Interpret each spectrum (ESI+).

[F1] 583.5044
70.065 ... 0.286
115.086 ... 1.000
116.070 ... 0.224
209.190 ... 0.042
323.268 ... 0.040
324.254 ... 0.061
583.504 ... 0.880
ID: The ion is C34H67N2O5+. Likely class: Carboxylic acids and derivatives. It comes off at 1277 s.
Peaks:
583.504 precursor
323.268 C19H35N2O2+
116.070 C5H10NO2+
115.086 C5H11N2O+
70.065 C4H8N+

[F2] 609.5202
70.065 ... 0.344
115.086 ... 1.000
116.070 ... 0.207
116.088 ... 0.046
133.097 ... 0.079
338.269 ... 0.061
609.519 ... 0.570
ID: Ion C36H69N2O5+, likely [M+H]+ of C36H68N2O5; structure open. Likely class: Carboxylic acids and derivatives. It comes off at 1278 s.
Candidates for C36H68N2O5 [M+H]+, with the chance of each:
CCCCCCC=CCCCCCCCC(=O)OC(CCCCCCC)CCCCCCC(=O)NC(CCCN)C(=O)O (0.15)
CCCCCC=CCCCCCCCC(=O)OC(CCCCCCCC)CCCCCCC(=O)NC(CCCN)C(=O)O (0.04)
CCCCCCC=CCCCCCCCC(=O)OC(CCCCCCCCCCCC)CC(=O)NC(CCCN)C(=O)O (in silico) (0.04)
CCCCCCC=CCCCCCCCC(=O)OC(CCCCCCCC)CCCCCC(=O)NC(CCCN)C(=O)O (in silico) (0.03)
none of these (0.74)
Peaks:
609.519 precursor
338.269 C20H36NO3+
133.097 C5H13N2O2+
116.070 C5H10NO2+
115.086 C5H11N2O+
70.065 C4H8N+

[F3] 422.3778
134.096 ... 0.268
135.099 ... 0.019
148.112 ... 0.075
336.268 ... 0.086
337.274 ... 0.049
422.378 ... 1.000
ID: Ion C30H48N+, likely [M+H]+ of C30H47N; structure open. Likely class: Benzene and substituted derivatives. It comes off at 1278 s.
Peaks:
422.378 precursor
337.274 C24H35N+•
336.268 C24H34N+
148.112 C10H14N+
134.096 C9H12N+

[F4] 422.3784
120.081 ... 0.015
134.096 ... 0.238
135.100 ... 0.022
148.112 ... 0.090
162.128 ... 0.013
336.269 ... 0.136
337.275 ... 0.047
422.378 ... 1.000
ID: Ion C30H48N+, likely [M+H]+ of C30H47N; structure open. Likely class: Benzene and substituted derivatives. It comes off at 1281 s.
Peaks:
422.378 precursor
337.275 C24H35N+•
336.269 C24H34N+
162.128 C11H16N+
148.112 C10H14N+
134.096 C9H12N+
120.081 C8H10N+

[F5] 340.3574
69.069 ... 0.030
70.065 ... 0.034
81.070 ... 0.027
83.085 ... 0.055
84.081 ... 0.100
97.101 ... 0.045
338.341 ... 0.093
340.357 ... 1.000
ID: The ion is C22H46NO+. It comes off at 1282 s.
Candidates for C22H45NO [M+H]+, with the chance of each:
Docosanamide, CCCCCCCCCCCCCCCCCCCCCC(N)=O (0.16)
none of these (0.84)
Peaks:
340.357 precursor
97.101 C7H13+
84.081 C5H10N+
83.085 C6H11+
81.070 C6H9+
70.065 C4H8N+
69.069 C5H9+

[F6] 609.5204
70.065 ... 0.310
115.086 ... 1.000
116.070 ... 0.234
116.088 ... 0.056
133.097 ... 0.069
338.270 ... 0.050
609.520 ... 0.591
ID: Ion C36H69N2O5+, likely [M+H]+ of C36H68N2O5; structure open. Likely class: Carboxylic acids and derivatives. It comes off at 1290 s.
Candidates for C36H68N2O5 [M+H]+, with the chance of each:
CCCCCCC=CCCCCCCCC(=O)OC(CCCCCCC)CCCCCCC(=O)NC(CCCN)C(=O)O (0.15)
CCCCCC=CCCCCCCCC(=O)OC(CCCCCCCC)CCCCCCC(=O)NC(CCCN)C(=O)O (0.04)
CCCCCCC=CCCCCCCCC(=O)OC(CCCCCCCCCCCC)CC(=O)NC(CCCN)C(=O)O (in silico) (0.04)
CCCCCCC=CCCCCCCCC(=O)OC(CCCCCCCC)CCCCCC(=O)NC(CCCN)C(=O)O (in silico) (0.03)
none of these (0.74)
Peaks:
609.520 precursor
133.097 C5H13N2O2+
116.070 C5H10NO2+
115.086 C5H11N2O+
70.065 C4H8N+

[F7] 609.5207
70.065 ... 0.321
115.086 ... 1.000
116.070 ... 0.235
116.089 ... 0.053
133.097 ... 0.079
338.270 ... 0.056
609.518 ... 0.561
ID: Ion C36H69N2O5+, likely [M+H]+ of C36H68N2O5; structure open. It comes off at 1292 s.
Candidates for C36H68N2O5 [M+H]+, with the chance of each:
CCCCCCC=CCCCCCCCC(=O)OC(CCCCCCC)CCCCCCC(=O)NC(CCCN)C(=O)O (0.15)
CCCCCC=CCCCCCCCC(=O)OC(CCCCCCCC)CCCCCCC(=O)NC(CCCN)C(=O)O (0.04)
CCCCCCC=CCCCCCCCC(=O)OC(CCCCCCCCCCCC)CC(=O)NC(CCCN)C(=O)O (in silico) (0.04)
CCCCCCC=CCCCCCCCC(=O)OC(CCCCCCCC)CCCCCC(=O)NC(CCCN)C(=O)O (in silico) (0.03)
none of these (0.74)
Peaks:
609.518 precursor
133.097 C5H13N2O2+
116.070 C5H10NO2+
115.086 C5H11N2O+
70.065 C4H8N+

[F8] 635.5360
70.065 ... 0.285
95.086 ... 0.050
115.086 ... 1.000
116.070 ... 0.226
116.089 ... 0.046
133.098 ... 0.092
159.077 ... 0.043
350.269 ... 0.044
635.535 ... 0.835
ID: Tentative composition C38H71N2O5+. It comes off at 1292 s.
Candidates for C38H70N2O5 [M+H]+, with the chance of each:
CCCCCC=CCC=CCCCCCCCCCCCC(=O)OC(CCCC)CCCCCC(=O)NC(CCCN)C(=O)O (0.06)
CCCCCCC=CCC=CCCCCCCCC(=O)OC(CCCCCC)CCCCCCC(=O)NC(CCCN)C(=O)O (0.04)
CCCCCC=CCC=CCCCCCCCCCC(=O)OC(CCCCCC)CCCCCC(=O)NC(CCCN)C(=O)O (0.04)
CCCCCCC=CCC=CCCCCCCCCCC(=O)OC(CCCCC)CCCCCC(=O)NC(CCCN)C(=O)O (0.04)
none of these (0.82)
Peaks:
635.535 precursor
350.269 C21H36NO3+
159.077 C6H11N2O3+
116.070 C5H10NO2+
115.086 C5H11N2O+
95.086 C7H11+
70.065 C4H8N+

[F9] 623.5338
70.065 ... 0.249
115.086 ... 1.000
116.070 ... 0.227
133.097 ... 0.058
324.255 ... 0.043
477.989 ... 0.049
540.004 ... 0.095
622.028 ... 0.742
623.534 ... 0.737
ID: Ion C37H71N2O5+, likely [M+H]+ of C37H70N2O5; structure open. Likely class: Carboxylic acids and derivatives. It comes off at 1295 s.
Candidates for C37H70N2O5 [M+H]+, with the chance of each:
CCCCCCC=CCCCCCCCC(=O)OC(CCCCCCCCCCCCC)CC(=O)NC(CCCN)C(=O)O (in silico) (0.12)
CCCCCCC=CCCCCCCCC(=O)OC(CCCCCCCC)CCCCCCC(=O)NC(CCCN)C(=O)O (0.10)
CCCCCCC=CCCCCCCCC(=O)OC(CCCCCCC)CCCCCCCC(=O)NC(CCCN)C(=O)O (in silico) (0.03)
none of these (0.75)
Peaks:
623.534 precursor
133.097 C5H13N2O2+
116.070 C5H10NO2+
115.086 C5H11N2O+
70.065 C4H8N+

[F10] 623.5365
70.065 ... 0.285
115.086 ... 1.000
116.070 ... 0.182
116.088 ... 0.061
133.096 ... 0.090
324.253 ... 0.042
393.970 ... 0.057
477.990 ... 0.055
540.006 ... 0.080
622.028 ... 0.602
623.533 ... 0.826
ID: Ion C37H71N2O5+, likely [M+H]+ of C37H70N2O5; structure open. Likely class: Carboxylic acids and derivatives. It comes off at 1297 s.
Candidates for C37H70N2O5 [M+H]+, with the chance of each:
CCCCCCC=CCCCCCCCC(=O)OC(CCCCCCCCCCCCC)CC(=O)NC(CCCN)C(=O)O (in silico) (0.12)
CCCCCCC=CCCCCCCCC(=O)OC(CCCCCCCC)CCCCCCC(=O)NC(CCCN)C(=O)O (0.10)
CCCCCCC=CCCCCCCCC(=O)OC(CCCCCCC)CCCCCCCC(=O)NC(CCCN)C(=O)O (in silico) (0.03)
none of these (0.75)
Peaks:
623.533 precursor
324.253 C19H34NO3+
133.096 C5H13N2O2+
116.070 C5H10NO2+
115.086 C5H11N2O+
70.065 C4H8N+

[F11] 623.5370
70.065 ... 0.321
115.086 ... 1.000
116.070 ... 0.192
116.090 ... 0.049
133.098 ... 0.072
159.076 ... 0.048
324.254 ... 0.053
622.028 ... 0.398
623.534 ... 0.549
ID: Ion C37H71N2O5+, likely [M+H]+ of C37H70N2O5; structure open. Likely class: Carboxylic acids and derivatives. It comes off at 1297 s.
Candidates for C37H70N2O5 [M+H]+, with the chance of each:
CCCCCCC=CCCCCCCCC(=O)OC(CCCCCCCCCCCCC)CC(=O)NC(CCCN)C(=O)O (in silico) (0.12)
CCCCCCC=CCCCCCCCC(=O)OC(CCCCCCCC)CCCCCCC(=O)NC(CCCN)C(=O)O (0.10)
CCCCCCC=CCCCCCCCC(=O)OC(CCCCCCC)CCCCCCCC(=O)NC(CCCN)C(=O)O (in silico) (0.03)
none of these (0.75)
Peaks:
623.534 precursor
324.254 C19H34NO3+
159.076 C6H11N2O3+
116.070 C5H10NO2+
115.086 C5H11N2O+
70.065 C4H8N+

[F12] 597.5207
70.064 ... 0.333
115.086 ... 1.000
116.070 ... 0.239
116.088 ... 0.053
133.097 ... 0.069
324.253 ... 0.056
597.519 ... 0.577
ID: Ion C35H69N2O5+, likely [M+H]+ of C35H68N2O5; structure open. Likely class: Carboxylic acids and derivatives. It comes off at 1299 s.
Candidates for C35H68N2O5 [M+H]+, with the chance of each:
CCCCCCCCCCCCCCCC(=O)OC(CCCCCCCCCCC)CC(=O)NC(CCCN)C(=O)O (in silico) (0.17)
CCCCCCCCCCCCCCCC(=O)OC(CCCCCC)CCCCCCC(=O)NC(CCCN)C(=O)O (0.13)
none of these (0.70)
Peaks:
597.519 precursor
324.253 C19H34NO3+
133.097 C5H13N2O2+
116.070 C5H10NO2+
115.086 C5H11N2O+
70.064 C4H8N+

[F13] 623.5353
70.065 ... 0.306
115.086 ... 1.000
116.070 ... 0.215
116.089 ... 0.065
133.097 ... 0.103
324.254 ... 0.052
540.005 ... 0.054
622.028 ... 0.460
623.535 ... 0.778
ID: Ion C37H71N2O5+, likely [M+H]+ of C37H70N2O5; structure open. Likely class: Carboxylic acids and derivatives. It comes off at 1299 s.
Candidates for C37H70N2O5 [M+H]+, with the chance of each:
CCCCCCC=CCCCCCCCC(=O)OC(CCCCCCCCCCCCC)CC(=O)NC(CCCN)C(=O)O (in silico) (0.12)
CCCCCCC=CCCCCCCCC(=O)OC(CCCCCCCC)CCCCCCC(=O)NC(CCCN)C(=O)O (0.10)
CCCCCCC=CCCCCCCCC(=O)OC(CCCCCCC)CCCCCCCC(=O)NC(CCCN)C(=O)O (in silico) (0.03)
none of these (0.75)
Peaks:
623.535 precursor
324.254 C19H34NO3+
133.097 C5H13N2O2+
116.070 C5H10NO2+
115.086 C5H11N2O+
70.065 C4H8N+

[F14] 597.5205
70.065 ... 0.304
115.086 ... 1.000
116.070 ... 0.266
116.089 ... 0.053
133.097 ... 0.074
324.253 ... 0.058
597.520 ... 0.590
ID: Ion C35H69N2O5+, likely [M+H]+ of C35H68N2O5; structure open. Likely class: Carboxylic acids and derivatives. It comes off at 1300 s.
Candidates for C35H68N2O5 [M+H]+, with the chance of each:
CCCCCCCCCCCCCCCC(=O)OC(CCCCCCCCCCC)CC(=O)NC(CCCN)C(=O)O (in silico) (0.17)
CCCCCCCCCCCCCCCC(=O)OC(CCCCCC)CCCCCCC(=O)NC(CCCN)C(=O)O (0.13)
none of these (0.70)
Peaks:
597.520 precursor
324.253 C19H34NO3+
133.097 C5H13N2O2+
116.070 C5H10NO2+
115.086 C5H11N2O+
70.065 C4H8N+

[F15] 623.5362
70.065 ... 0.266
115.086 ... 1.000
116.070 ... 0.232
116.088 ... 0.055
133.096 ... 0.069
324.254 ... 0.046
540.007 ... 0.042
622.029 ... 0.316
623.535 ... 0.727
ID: Ion C37H71N2O5+, likely [M+H]+ of C37H70N2O5; structure open. Likely class: Carboxylic acids and derivatives. It comes off at 1300 s.
Candidates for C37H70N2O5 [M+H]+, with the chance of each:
CCCCCCC=CCCCCCCCC(=O)OC(CCCCCCCCCCCCC)CC(=O)NC(CCCN)C(=O)O (in silico) (0.12)
CCCCCCC=CCCCCCCCC(=O)OC(CCCCCCCC)CCCCCCC(=O)NC(CCCN)C(=O)O (0.10)
CCCCCCC=CCCCCCCCC(=O)OC(CCCCCCC)CCCCCCCC(=O)NC(CCCN)C(=O)O (in silico) (0.03)
none of these (0.75)
Peaks:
623.535 precursor
133.096 C5H13N2O2+
116.070 C5H10NO2+
115.086 C5H11N2O+
70.065 C4H8N+

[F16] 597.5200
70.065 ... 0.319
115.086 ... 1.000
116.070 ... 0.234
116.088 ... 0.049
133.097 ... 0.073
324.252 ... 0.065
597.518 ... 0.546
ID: Ion C35H69N2O5+, likely [M+H]+ of C35H68N2O5; structure open. Likely class: Carboxylic acids and derivatives. It comes off at 1301 s.
Candidates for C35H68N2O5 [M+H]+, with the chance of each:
CCCCCCCCCCCCCCCC(=O)OC(CCCCCCCCCCC)CC(=O)NC(CCCN)C(=O)O (in silico) (0.17)
CCCCCCCCCCCCCCCC(=O)OC(CCCCCC)CCCCCCC(=O)NC(CCCN)C(=O)O (0.13)
none of these (0.70)
Peaks:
597.518 precursor
324.252 C19H34NO3+
133.097 C5H13N2O2+
116.070 C5H10NO2+
115.086 C5H11N2O+
70.065 C4H8N+

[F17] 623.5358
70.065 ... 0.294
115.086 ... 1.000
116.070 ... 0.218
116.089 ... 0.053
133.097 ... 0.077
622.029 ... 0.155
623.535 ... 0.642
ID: Ion C37H71N2O5+, likely [M+H]+ of C37H70N2O5; structure open. It comes off at 1306 s.
Candidates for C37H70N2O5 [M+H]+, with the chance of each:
CCCCCCC=CCCCCCCCC(=O)OC(CCCCCCCCCCCCC)CC(=O)NC(CCCN)C(=O)O (in silico) (0.12)
CCCCCCC=CCCCCCCCC(=O)OC(CCCCCCCC)CCCCCCC(=O)NC(CCCN)C(=O)O (0.10)
CCCCCCC=CCCCCCCCC(=O)OC(CCCCCCC)CCCCCCCC(=O)NC(CCCN)C(=O)O (in silico) (0.03)
none of these (0.75)
Peaks:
623.535 precursor
133.097 C5H13N2O2+
116.070 C5H10NO2+
115.086 C5H11N2O+
70.065 C4H8N+

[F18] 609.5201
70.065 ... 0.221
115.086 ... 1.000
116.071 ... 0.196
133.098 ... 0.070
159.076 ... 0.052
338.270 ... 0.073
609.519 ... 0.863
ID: Ion C36H69N2O5+, likely [M+H]+ of C36H68N2O5; structure open. Likely class: Carboxylic acids and derivatives. It comes off at 1306 s.
Candidates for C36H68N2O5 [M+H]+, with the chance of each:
CCCCCCC=CCCCCCCCC(=O)OC(CCCCCCC)CCCCCCC(=O)NC(CCCN)C(=O)O (0.15)
CCCCCC=CCCCCCCCC(=O)OC(CCCCCCCC)CCCCCCC(=O)NC(CCCN)C(=O)O (0.04)
CCCCCCC=CCCCCCCCC(=O)OC(CCCCCCCCCCCC)CC(=O)NC(CCCN)C(=O)O (in silico) (0.04)
CCCCCCC=CCCCCCCCC(=O)OC(CCCCCCCC)CCCCCC(=O)NC(CCCN)C(=O)O (in silico) (0.03)
none of these (0.74)
Peaks:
609.519 precursor
159.076 C6H11N2O3+
116.071 C5H10NO2+
115.086 C5H11N2O+
70.065 C4H8N+

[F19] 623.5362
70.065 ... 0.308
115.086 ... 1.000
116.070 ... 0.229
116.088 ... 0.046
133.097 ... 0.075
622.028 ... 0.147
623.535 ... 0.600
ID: Ion C37H71N2O5+, likely [M+H]+ of C37H70N2O5; structure open. Likely class: Carboxylic acids and derivatives. It comes off at 1307 s.
Candidates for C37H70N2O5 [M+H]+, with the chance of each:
CCCCCCC=CCCCCCCCC(=O)OC(CCCCCCCCCCCCC)CC(=O)NC(CCCN)C(=O)O (in silico) (0.12)
CCCCCCC=CCCCCCCCC(=O)OC(CCCCCCCC)CCCCCCC(=O)NC(CCCN)C(=O)O (0.10)
CCCCCCC=CCCCCCCCC(=O)OC(CCCCCCC)CCCCCCCC(=O)NC(CCCN)C(=O)O (in silico) (0.03)
none of these (0.75)
Peaks:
623.535 precursor
133.097 C5H13N2O2+
116.070 C5H10NO2+
115.086 C5H11N2O+
70.065 C4H8N+

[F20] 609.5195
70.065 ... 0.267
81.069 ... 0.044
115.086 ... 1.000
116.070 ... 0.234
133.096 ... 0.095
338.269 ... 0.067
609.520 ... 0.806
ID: Ion C36H69N2O5+, likely [M+H]+ of C36H68N2O5; structure open. Likely class: Carboxylic acids and derivatives. It comes off at 1308 s.
Candidates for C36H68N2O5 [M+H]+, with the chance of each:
CCCCCCC=CCCCCCCCC(=O)OC(CCCCCCC)CCCCCCC(=O)NC(CCCN)C(=O)O (0.15)
CCCCCC=CCCCCCCCC(=O)OC(CCCCCCCC)CCCCCCC(=O)NC(CCCN)C(=O)O (0.04)
CCCCCCC=CCCCCCCCC(=O)OC(CCCCCCCCCCCC)CC(=O)NC(CCCN)C(=O)O (in silico) (0.04)
CCCCCCC=CCCCCCCCC(=O)OC(CCCCCCCC)CCCCCC(=O)NC(CCCN)C(=O)O (in silico) (0.03)
none of these (0.74)
Peaks:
609.520 precursor
338.269 C20H36NO3+
133.096 C5H13N2O2+
116.070 C5H10NO2+
115.086 C5H11N2O+
81.069 C6H9+
70.065 C4H8N+

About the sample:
Source: Vibrio coralliilyticus
MS platform: impact II
Preparation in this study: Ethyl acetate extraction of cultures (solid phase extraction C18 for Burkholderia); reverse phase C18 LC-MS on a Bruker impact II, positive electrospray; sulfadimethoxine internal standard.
Material: bacterial culture from coral isolate
Extract: dried (lyophilized) material
